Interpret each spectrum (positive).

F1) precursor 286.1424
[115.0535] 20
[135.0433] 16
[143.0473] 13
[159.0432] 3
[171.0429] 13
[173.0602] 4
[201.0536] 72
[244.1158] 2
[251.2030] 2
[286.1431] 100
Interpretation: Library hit: Piperine; C17H19NO3; [M+H]+; C(=CC=CC(=O)N1CCCCC1)c1ccc2c(c1)OCO2. Compound class: Alkaloids and derivatives. Eluted at 37 s.
Peaks:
- 115.0535 C9H7+
- 135.0433 C8H7O2+
- 159.0432 C10H7O2+
- 171.0429 C11H7O2+
- 173.0602 C11H9O2+
- 201.0536 C12H9O3+ loss of C5H11N
- 286.1431 precursor

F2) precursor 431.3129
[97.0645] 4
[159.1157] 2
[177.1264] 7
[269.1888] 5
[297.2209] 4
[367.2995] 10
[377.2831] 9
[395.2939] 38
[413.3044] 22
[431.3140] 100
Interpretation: C27H42O4, [M+H]+: CC(CCCC(C)C1CCC2C3C(O)CC4=CC(=O)CCC4(C)C3CCC12C)C(=O)O or an isomer (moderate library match). The spectrum does not separate it from CC(CCCC(C)C1CCC2C3C(O)C=C4CC(=O)CCC4(C)C3CCC12C)C(=O)O. Belongs to Lipids and lipid-like molecules / Steroids and steroid derivatives. Eluted at 40 s.
Peaks:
- 97.0645 C6H9O+
- 159.1157 C12H15+
- 177.1264 C12H17O+
- 269.1888 C19H25O+
- 297.2209 C21H29O+
- 367.2995 C26H39O+ loss of CH2O2 + H2O
- 377.2831 C27H37O+ loss of 3 H2O
- 395.2939 C27H39O2+ loss of 2 H2O
- 413.3044 C27H41O3+ loss of H2O
- 431.3140 precursor

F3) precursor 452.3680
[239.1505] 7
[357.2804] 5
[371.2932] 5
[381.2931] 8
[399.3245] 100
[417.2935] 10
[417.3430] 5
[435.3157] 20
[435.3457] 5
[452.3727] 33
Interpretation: No annotation. Eluted at 40 s.

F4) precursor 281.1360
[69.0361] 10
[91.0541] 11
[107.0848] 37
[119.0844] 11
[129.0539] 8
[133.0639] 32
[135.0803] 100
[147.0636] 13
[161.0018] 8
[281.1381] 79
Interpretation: Composition C15H21O5+; not identified further. (p = 0.99). Eluted at 42 s.
Peaks:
- 91.0541 C7H7+
- 107.0848 C8H11+
- 119.0844 C9H11+
- 129.0539 C6H9O3+
- 133.0639 C9H9O+
- 135.0803 C9H11O+
- 281.1381 precursor

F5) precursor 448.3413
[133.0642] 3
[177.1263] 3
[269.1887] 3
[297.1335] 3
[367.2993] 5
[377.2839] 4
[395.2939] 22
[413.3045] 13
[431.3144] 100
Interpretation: Composition C27H46NO4+; not identified further. Class: Steroids and steroid derivatives. (p = 0.99). Eluted at 43 s.
Peaks:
- 367.2993 C26H39O+ loss of CH7NO3
- 377.2839 C27H37O+ loss of H9NO3
- 395.2939 C27H39O2+ loss of 2 H2O + NH3
- 413.3045 C27H41O3+ loss of H2O + NH3
- 431.3144 C27H43O4+ loss of NH3

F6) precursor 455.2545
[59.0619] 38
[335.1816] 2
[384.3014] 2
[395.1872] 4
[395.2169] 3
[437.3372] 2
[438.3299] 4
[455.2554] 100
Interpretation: Unknown. Eluted at 55 s.

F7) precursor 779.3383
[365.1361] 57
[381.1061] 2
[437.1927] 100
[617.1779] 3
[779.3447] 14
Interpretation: No annotation. Eluted at 57 s.

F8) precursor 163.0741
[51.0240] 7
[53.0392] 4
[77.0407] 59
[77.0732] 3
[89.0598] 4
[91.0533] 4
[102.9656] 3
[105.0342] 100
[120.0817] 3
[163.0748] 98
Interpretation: Composition C10H11O2+; not identified further. (p = 1.00). Eluted at 57 s.
Ranked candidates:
- Allyl benzoate, C=CCOC(=O)c1ccccc1 as [M+H]+ (0.28)
- Benzoylacetone, CC(=O)CC(=O)c1ccccc1 as [M+H]+ (0.07)
- cyclopropyl benzoate, O=C(OC1CC1)c1ccccc1 as [M+H]+ (0.04)
- 3-hydroxypropyl benzoate, O=C(OCCCO)c1ccccc1 as [M+H-H2O]+ (0.03)
- 2-hydroxypropyl benzoate, CC(O)COC(=O)c1ccccc1 as [M+H-H2O]+ (0.03)
- other (0.55)
Peaks:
- 51.0240 C4H3+
- 91.0533 C7H7+ loss of C3H4O2
- 105.0342 C7H5O+ loss of C3H6O
- 163.0748 precursor

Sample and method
Organism or sample type: Homo sapiens
Clinical group: Coats disease
Title: Metabolomics Workbench ST000669 - GNPS - Characterization of Retinal Exudates in Coats Disease - lipid profile
